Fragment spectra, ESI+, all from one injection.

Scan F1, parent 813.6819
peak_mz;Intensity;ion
86.0981;2;
125.0006;4;C2H6O4P+
184.0740;57;C5H15NO4P+
184.8503;2;
184.9638;4;
185.0699;1;
185.1695;2;
795.6737;11;C47H92N2O5P+
811.0778;8;
813.6786;100;C47H94N2O6P+ (precursor)
Lipid: SM 42:2;O2 (C47H93N2O6P, [M+H]+). It comes off at 463 s.

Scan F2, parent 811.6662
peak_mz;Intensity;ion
86.0989;1;
125.0012;3;C2H6O4P+
184.0748;48;C5H15NO4P+
628.5328;3;
752.5294;5;
793.6587;7;C47H90N2O5P+
809.0597;4;
811.6609;100;
sphingomyelin; SM 42:3;O2; C47H91N2O6P; [M+H]+. It comes off at 440 s.

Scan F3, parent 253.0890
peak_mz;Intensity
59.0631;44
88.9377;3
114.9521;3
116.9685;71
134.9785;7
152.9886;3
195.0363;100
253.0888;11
Unassigned. It comes off at 457 s.

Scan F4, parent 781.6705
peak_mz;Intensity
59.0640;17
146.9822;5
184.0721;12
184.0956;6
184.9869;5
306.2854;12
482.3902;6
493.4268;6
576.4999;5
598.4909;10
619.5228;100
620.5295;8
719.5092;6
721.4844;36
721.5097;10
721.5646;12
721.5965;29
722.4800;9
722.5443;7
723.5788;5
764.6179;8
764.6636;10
Unknown. It comes off at 506 s.

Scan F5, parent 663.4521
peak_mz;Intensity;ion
340.2922;1;
383.1334;2;
383.1469;1;
439.1987;10;
486.3907;1;
495.2668;35;C30H40O4P+
551.3302;31;C34H48O4P+
607.3907;40;C38H56O4P+
628.4732;1;
663.4515;100;C42H64O4P+ (precursor)
C42H63O4P, seen as [M+H]+. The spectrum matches Tris(2,4-di-tert-butylphenyl)phosphate, CC(C)(C)c1ccc(OP(=O)(Oc2ccc(C(C)(C)C)cc2C(C)(C)C)Oc2ccc(C(C)(C)C)cc2C(C)(C)C)c(C(C)(C)C)c1 (MSI level 2). It comes off at 465 s.

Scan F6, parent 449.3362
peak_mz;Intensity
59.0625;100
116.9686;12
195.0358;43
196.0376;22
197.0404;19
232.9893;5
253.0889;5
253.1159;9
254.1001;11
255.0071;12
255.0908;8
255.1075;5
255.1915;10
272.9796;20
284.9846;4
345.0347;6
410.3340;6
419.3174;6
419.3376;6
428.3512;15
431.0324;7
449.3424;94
Unknown. It comes off at 493 s.

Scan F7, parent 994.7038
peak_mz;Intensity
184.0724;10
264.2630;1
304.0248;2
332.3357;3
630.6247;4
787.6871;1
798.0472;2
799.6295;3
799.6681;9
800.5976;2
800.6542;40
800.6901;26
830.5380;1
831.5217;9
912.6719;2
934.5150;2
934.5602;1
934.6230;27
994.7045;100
Unassigned. It comes off at 464 s.

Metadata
Organism: Homo sapiens
Study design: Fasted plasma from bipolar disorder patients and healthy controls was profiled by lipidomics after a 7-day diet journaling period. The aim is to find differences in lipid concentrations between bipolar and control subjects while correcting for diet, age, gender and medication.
Clinical group: bipolar disorder (type I)
Method: positive mode QTOF
Material: fasted plasma
Data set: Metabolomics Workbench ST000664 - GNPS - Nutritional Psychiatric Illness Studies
